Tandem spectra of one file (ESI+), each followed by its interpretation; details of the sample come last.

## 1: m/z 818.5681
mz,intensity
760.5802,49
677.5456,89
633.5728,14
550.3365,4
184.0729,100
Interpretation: Ion formula C47H81NO8P+; adduct and structure open. Class: Glycerophospholipids. (p = 0.96). Observed at 420 s.
Fragment ions: 184.0729 = C5H15NO4P+

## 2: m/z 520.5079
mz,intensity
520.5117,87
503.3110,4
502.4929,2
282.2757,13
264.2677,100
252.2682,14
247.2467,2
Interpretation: Ion formula C34H66NO2+; adduct and structure open. Class: Sphingolipids. (p = 1.00). Observed at 415 s.
Fragment ions: 520.5117 = C34H66NO2+ precursor; 264.2677 = C18H34N+; 252.2682 = C17H34N+

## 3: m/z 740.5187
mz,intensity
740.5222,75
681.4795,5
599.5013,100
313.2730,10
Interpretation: PE 36:4, C41H74NO8P, [M+H]+; phosphatidylethanolamine by its class-specific fragments. Only the total of carbons and double bonds is known. Observed at 385 s.
Fragment ions: 740.5222 = C41H75NO8P+ precursor; 599.5013 = C39H67O4+; 313.2730 = C19H37O3+

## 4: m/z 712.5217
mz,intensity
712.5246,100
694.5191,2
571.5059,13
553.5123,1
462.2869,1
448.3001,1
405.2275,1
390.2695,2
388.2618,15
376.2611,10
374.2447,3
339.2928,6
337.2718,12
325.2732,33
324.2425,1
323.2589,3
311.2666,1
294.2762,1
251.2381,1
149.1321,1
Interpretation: C40H75NO7P+; most likely C40H74NO7P as [M+H]+. No structure assigned. Class: Glycerophospholipids. (p = 0.98). Observed at 396 s.
Fragment ions: 712.5246 = C40H75NO7P+ precursor; 694.5191 = C40H73NO6P+ loss of H2O; 571.5059 = C38H67O3+; 376.2611 = C19H39NO4P+; 374.2447 = C19H37NO4P+; 339.2928 = C24H37N+•; 337.2718 = C21H37O3+; 325.2732 = C20H37O3+; 323.2589 = C20H35O3+

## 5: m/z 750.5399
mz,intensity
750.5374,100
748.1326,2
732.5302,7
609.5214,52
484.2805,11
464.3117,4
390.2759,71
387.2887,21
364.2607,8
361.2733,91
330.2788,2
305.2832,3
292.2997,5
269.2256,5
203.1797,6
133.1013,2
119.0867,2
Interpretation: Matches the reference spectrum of PE O-38:6: C43H76NO7P, ion [M+H]+. Only the total of carbons and double bonds is known. (ether phosphatidylethanolamine). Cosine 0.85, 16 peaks. Observed at 408 s.
Fragment ions: 750.5374 = C43H77NO7P+ precursor; 732.5302 = C43H75NO6P+ loss of H2O; 484.2805 = C25H43NO6P+; 390.2759 = C20H41NO4P+; 387.2887 = C25H39O3+; 364.2607 = C18H39NO4P+; 361.2733 = C23H37O3+; 292.2997 = C20H38N+; 269.2256 = C20H29+; 203.1797 = C15H23+; 133.1013 = C10H13+

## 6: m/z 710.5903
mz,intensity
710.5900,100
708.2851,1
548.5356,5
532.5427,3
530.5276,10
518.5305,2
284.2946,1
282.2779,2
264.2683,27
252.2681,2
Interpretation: Ion formula C42H80NO7+; adduct and structure open. Class: Sphingolipids. (p = 1.00). Observed at 410 s.
Fragment ions: 710.5900 = C42H80NO7+ precursor; 548.5356 = C40H68+•; 532.5427 = C36H70NO+; 530.5276 = C36H68NO+; 518.5305 = C35H68NO+; 282.2779 = C18H36NO+; 264.2683 = C18H34N+; 252.2681 = C17H34N+

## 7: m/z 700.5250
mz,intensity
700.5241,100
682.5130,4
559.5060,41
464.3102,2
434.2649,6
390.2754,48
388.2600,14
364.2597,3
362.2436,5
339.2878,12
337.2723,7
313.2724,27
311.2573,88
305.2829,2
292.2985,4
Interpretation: C39H75NO7P+; most likely C39H74NO7P as [M+H]+. No structure assigned. Class: Glycerophospholipids. (p = 1.00). Observed at 403 s.
Fragment ions: 700.5241 = C39H75NO7P+ precursor; 682.5130 = C39H73NO6P+ loss of H2O; 559.5060 = C37H67O3+; 434.2649 = C21H41NO6P+; 390.2754 = C20H41NO4P+; 388.2600 = C20H39NO4P+; 362.2436 = C18H37NO4P+; 339.2878 = C21H39O3+; 337.2723 = C21H37O3+; 313.2724 = C19H37O3+; 311.2573 = C19H35O3+; 292.2985 = C20H38N+

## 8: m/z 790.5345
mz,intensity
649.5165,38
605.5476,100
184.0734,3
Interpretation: Lipid: PE 40:7 (C45H76NO8P, [M+H]+). Observed at 386 s.

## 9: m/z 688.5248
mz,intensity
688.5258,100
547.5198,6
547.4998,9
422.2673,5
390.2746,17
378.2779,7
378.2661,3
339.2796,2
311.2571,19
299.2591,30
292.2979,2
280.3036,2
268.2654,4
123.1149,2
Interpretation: C38H75NO7P+; most likely C38H74NO7P as [M+H]+. No structure assigned. Class: Glycerophospholipids. (p = 0.97). Observed at 408 s.
Fragment ions: 688.5258 = C38H75NO7P+ precursor; 547.5198 = C33H72O3P+; 422.2673 = C20H41NO6P+; 390.2746 = C20H41NO4P+; 378.2661 = C22H36NO4+; 311.2571 = C19H35O3+; 299.2591 = C18H35O3+; 268.2654 = C17H34NO+

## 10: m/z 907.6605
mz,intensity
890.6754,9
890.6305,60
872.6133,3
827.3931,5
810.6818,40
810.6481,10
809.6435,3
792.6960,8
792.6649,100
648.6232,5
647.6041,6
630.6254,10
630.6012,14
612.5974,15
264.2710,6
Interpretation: C48H95N2O11S+; most likely C48H91NO11S as [M+NH4]+. No structure assigned. Class: Sphingolipids. (p = 0.95). Observed at 417 s.
Fragment ions: 810.6818 = C48H92NO8+ loss of H3NO3S; 792.6960 = C45H94NO9+; 612.5974 = C38H78NO4+; 264.2710 = C18H34N+

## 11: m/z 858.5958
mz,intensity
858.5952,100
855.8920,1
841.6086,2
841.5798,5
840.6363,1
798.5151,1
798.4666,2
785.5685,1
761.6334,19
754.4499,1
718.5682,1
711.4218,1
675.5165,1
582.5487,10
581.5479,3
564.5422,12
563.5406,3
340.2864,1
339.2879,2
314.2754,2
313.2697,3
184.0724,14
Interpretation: [M+H]+ of PC 42:8, C50H84NO8P (rule-based lipid annotation). Only the total of carbons and double bonds is known. Observed at 384 s.
Fragment ions: 858.5952 = C50H85NO8P+ precursor; 841.5798 = C50H82O8P+ loss of NH3; 582.5487 = C36H72NO4+; 581.5479 = C37H73O4+; 563.5406 = C37H71O3+; 340.2864 = C20H38NO3+; 339.2879 = C21H39O3+; 184.0724 = C5H15NO4P+

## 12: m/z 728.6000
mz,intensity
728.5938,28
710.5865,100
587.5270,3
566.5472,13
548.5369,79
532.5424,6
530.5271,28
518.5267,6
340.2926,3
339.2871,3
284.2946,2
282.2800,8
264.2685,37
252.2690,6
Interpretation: Head-group and chain ions give hexosylceramide: HexCer 18:1;O2/18:0, C42H81NO8, [M+H]+. Observed at 408 s.
Fragment ions: 566.5472 = C40H70O+•; 548.5369 = C36H70NO2+; 532.5424 = C36H70NO+; 530.5271 = C36H68NO+; 518.5267 = C35H68NO+; 282.2800 = C18H36NO+; 264.2685 = C18H34N+; 252.2690 = C17H34N+

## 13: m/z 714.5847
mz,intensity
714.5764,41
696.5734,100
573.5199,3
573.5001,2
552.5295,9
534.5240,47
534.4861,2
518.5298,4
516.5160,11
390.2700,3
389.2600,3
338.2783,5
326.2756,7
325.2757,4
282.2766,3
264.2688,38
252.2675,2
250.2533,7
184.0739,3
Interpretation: Head-group and chain ions give hexosylceramide: HexCer 18:1;O2/17:0, C41H79NO8, [M+H]+. Observed at 392 s.
Fragment ions: 696.5734 = C41H78NO7+ loss of H2O; 534.5240 = C35H68NO2+; 516.5160 = C35H66NO+; 264.2688 = C18H34N+; 250.2533 = C17H32N+

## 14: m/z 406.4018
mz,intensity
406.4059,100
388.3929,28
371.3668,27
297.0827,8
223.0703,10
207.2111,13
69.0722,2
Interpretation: Ion formula C27H52NO+; adduct and structure open. (p = 0.91). Observed at 385 s.
Structure candidates for C27H51NO [M+H]+, most likely first: CC(C)CCCC(C)C1CCC2C3CCC(C)CC(O)C(N)CCC3CCC12C, p=0.16; CCCC(O)C(C)CCC1(C)C(C)C12CCCCC1CC(CC)C(C)C(N)C1C2, p=0.10; 1-[2-(methylamino)-2-adamantyl]hexadecan-2-ol, CCCCCCCCCCCCCCC(O)CC1(NC)C2CC3CC(C2)CC1C3, p=0.07; not listed, p=0.67
Fragment ions: 406.4059 = C27H52NO+ precursor; 388.3929 = C27H50N+ loss of H2O; 371.3668 = C27H47+ loss of H2O + NH3; 207.2111 = C15H27+

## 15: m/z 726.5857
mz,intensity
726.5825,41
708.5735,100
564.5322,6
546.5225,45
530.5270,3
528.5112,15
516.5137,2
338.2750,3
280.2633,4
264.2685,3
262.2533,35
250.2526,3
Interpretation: Ion formula C42H80NO8+; adduct and structure open. Class: Sphingolipids. (p = 1.00). Observed at 383 s.
Fragment ions: 726.5825 = C42H80NO8+ precursor; 708.5735 = C42H78NO7+ loss of H2O; 564.5322 = C36H70NO3+; 546.5225 = C36H68NO2+; 262.2533 = C18H32N+

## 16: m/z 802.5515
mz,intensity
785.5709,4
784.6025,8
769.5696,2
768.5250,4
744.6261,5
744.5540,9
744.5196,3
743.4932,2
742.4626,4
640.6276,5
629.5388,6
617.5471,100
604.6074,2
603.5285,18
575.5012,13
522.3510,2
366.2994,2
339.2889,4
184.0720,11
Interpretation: phosphatidylserine; PS 37:2; C43H80NO10P; [M+H]+. Sum composition; the individual chains are not resolved. Observed at 383 s.
Fragment ions: 744.5540 = C41H79NO8P+ loss of C2H2O2; 575.5012 = C37H67O4+

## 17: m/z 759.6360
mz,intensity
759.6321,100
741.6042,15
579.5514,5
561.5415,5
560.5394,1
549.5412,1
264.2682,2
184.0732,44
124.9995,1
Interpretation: Fragments are those of a sphingomyelin. Mass fits SM 38:1;O2, C43H87N2O6P, as [M+H]+. Observed at 416 s.
Fragment ions: 759.6321 = C43H88N2O6P+ precursor; 579.5514 = C41H71O+; 184.0732 = C5H15NO4P+

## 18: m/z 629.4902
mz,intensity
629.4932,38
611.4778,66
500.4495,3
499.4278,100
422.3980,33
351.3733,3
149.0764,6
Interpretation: C35H69N2O5S+; most likely C35H68N2O5S as [M+H]+. No structure assigned. (p = 0.98). Observed at 398 s.
Structure candidates for C35H68N2O5S [M+H]+, most likely first: CCCCCCCCCCCCCCCCCCCCCCCC(=O)SCCNC(=O)CCNC(=O)C(O)C(C)(C)CO (in silico), p=0.11; not listed, p=0.89
Fragment ions: 629.4932 = C35H69N2O5S+ precursor; 422.3980 = C27H52NO2+

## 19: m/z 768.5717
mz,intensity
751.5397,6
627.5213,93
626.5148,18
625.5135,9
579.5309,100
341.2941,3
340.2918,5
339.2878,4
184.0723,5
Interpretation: [M+NH4]+ of PG 34:0, C40H79O10P (rule-based lipid annotation). Observed at 391 s.
Fragment ions: 627.5213 = C37H71O7+; 626.5148 = C33H73NO7P+; 625.5135 = C34H74O7P+; 339.2878 = C21H39O3+

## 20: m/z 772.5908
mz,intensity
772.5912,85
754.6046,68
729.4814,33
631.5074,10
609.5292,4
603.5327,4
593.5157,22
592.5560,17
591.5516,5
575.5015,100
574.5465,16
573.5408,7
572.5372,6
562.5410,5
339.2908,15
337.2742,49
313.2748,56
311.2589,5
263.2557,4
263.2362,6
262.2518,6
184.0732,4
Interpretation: monogalactosyldiacylglycerol; MGDG 16:0_18:2; C43H78O10; [M+NH4]+. Chain lengths come from the fragments; sn-positions and double-bond positions are open. Observed at 409 s.
Fragment ions: 772.5912 = C43H82NO10+ precursor; 609.5292 = C41H69O3+; 593.5157 = C37H69O5+; 592.5560 = C42H72O+•; 591.5516 = C42H71O+; 575.5015 = C37H67O4+; 574.5465 = C42H70+•; 573.5408 = C42H69+; 339.2908 = C21H39O3+; 337.2742 = C21H37O3+; 313.2748 = C19H37O3+; 311.2589 = C19H35O3+; 263.2362 = C18H31O+; 262.2518 = C18H32N+

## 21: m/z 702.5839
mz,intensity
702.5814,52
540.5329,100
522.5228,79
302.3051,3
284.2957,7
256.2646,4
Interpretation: [M+H]+ of C40H79NO8. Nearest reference: HexCer 34:0;O2; the fit is partial. Compound class: hexosylceramide. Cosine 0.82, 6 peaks. Observed at 387 s.
Fragment ions: 702.5814 = C40H80NO8+ precursor; 540.5329 = C34H70NO3+; 522.5228 = C34H68NO2+; 284.2957 = C18H38NO+; 256.2646 = C16H34NO+

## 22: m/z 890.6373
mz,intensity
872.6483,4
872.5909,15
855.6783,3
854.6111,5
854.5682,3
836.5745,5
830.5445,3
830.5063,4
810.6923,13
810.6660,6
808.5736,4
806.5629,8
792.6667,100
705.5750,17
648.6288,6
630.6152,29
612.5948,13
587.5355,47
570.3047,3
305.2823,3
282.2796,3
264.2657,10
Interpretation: C48H92NO11S+; most likely C48H91NO11S as [M+H]+. No structure assigned. Class: Sphingolipids. (p = 0.94). Observed at 417 s.
Fragment ions: 808.5736 = C46H82NO8S+ loss of C2H10O3; 806.5629 = C46H80NO8S+ loss of C2H12O3; 792.6667 = C48H90NO7+ loss of H2O4S; 648.6288 = C42H82NO3+; 612.5948 = C38H78NO4+

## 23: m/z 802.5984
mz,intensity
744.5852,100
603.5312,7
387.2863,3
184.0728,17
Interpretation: Not annotated. Observed at 419 s.

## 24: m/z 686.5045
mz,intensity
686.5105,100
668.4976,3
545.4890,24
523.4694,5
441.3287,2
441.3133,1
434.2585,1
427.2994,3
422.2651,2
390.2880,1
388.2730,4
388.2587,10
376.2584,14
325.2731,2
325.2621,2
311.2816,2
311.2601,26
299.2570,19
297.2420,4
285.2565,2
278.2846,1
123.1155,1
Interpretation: C38H73NO7P+; most likely C38H72NO7P as [M+H]+. No structure assigned. Class: Glycerophospholipids. (p = 0.94). Observed at 385 s.
Fragment ions: 686.5105 = C38H73NO7P+ precursor; 668.4976 = C38H71NO6P+ loss of H2O; 523.4694 = C33H63O4+; 441.3133 = C25H46O4P+; 427.2994 = C24H44O4P+; 422.2651 = C20H41NO6P+; 325.2731 = C20H37O3+; 311.2601 = C19H35O3+; 299.2570 = C18H35O3+; 297.2420 = C18H33O3+; 285.2565 = C21H33+; 278.2846 = C19H36N+

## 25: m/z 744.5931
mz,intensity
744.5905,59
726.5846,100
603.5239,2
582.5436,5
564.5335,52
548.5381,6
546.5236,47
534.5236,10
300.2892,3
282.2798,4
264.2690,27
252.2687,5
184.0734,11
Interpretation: Level 3: related to HexCer 35:1;O2, with +CH2O (+30.0106 Da). Likely C42H81NO9, observed as [M+H]+. The scaffold is a hypothesis. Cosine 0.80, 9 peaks. Observed at 398 s.
Fragment ions: 564.5335 = C36H70NO3+; 548.5381 = C36H70NO2+; 546.5236 = C36H68NO2+; 534.5236 = C35H68NO2+; 300.2892 = C18H38NO2+; 282.2798 = C18H36NO+; 264.2690 = C18H34N+; 252.2687 = C17H34N+

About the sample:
Source: Mus musculus
Sample metadata: genotype: db/db diabetic; health: diabetic; material: Sciatic Nerve; method: positive ion mode
Project: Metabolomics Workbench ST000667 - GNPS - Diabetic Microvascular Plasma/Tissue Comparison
